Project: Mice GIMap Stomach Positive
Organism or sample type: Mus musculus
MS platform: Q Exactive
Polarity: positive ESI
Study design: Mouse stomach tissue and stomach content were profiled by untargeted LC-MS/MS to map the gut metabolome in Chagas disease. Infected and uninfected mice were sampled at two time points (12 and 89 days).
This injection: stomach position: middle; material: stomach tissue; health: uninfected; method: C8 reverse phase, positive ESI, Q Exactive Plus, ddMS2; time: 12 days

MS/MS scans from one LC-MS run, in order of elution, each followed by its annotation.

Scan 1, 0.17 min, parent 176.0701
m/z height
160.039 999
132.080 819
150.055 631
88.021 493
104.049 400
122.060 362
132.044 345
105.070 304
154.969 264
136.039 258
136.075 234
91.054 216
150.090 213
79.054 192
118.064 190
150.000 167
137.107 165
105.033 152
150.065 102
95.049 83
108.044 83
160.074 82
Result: Composition C10H10NO2+; not identified further. Estimated probability 0.99.
Peaks:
  m/z 160.039 C9H6NO2+ (loss of CH4)
  m/z 150.055 C8H8NO2+ (loss of C2H2)
  m/z 136.039 C7H6NO2+ (loss of C3H4)
  m/z 132.080 C9H10N+ (loss of CO2)
  m/z 132.044 C8H6NO+ (loss of C2H4O)
  m/z 122.060 C7H8NO+ (loss of C3H2O)
  m/z 118.064 C8H8N+ (loss of C2H2O2)
  m/z 108.044 C6H6NO+ (loss of C4H4O)
  m/z 105.070 C8H9+ (loss of C2HNO2)
  m/z 105.033 C7H5O+ (loss of C3H5NO)
  m/z 104.049 C7H6N+ (loss of C3H4O2)
  m/z 95.049 C6H7O+ (loss of C4H3NO)
  m/z 91.054 C7H7+ (loss of C3H3NO2)
  m/z 79.054 C6H7+ (loss of C4H3NO2)

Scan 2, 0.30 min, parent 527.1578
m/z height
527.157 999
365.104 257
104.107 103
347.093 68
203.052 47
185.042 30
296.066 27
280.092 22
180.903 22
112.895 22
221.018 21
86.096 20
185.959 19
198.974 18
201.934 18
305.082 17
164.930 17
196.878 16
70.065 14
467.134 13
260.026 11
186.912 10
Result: Composition C18H32NaO16+; not identified further. Likely class: Organooxygen compounds. Estimated probability 0.99.
Peaks:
  m/z 527.157 C18H32NaO16+ (precursor)
  m/z 365.104 C12H22NaO11+
  m/z 347.093 C12H20NaO10+
  m/z 203.052 C6H12NaO6+
  m/z 185.042 C6H10NaO5+

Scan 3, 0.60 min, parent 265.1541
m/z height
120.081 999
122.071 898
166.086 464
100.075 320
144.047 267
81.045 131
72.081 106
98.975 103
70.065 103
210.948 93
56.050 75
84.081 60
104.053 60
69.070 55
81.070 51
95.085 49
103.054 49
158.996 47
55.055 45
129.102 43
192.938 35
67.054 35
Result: Ion C14H21N2O3+, likely [M+H]+ of C14H20N2O3; structure open. Likely class: Carboxylic acids and derivatives. Estimated probability 0.94.
Peaks:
  m/z 166.086 C9H12NO2+ (loss of C5H9NO)
  m/z 129.102 C6H13N2O+
  m/z 120.081 C8H10N+
  m/z 103.054 C8H7+
  m/z 100.075 C5H10NO+
  m/z 95.085 C7H11+
  m/z 84.081 C5H10N+
  m/z 81.070 C6H9+
  m/z 81.045 C4H5N2+
  m/z 72.081 C4H10N+
  m/z 70.065 C4H8N+
  m/z 69.070 C5H9+
  m/z 56.050 C3H6N+
  m/z 55.055 C4H7+
Candidates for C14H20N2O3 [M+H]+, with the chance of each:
  2-[(4-amino-2-methylbutanoyl)amino]-3-phenylpropanoic acid, CC(CCN)C(=O)NC(Cc1ccccc1)C(=O)O (6%)
  2-(5-aminopentanoylamino)-3-phenylpropanoic acid, NCCCCC(=O)NC(Cc1ccccc1)C(=O)O (5%)
  not listed (89%)
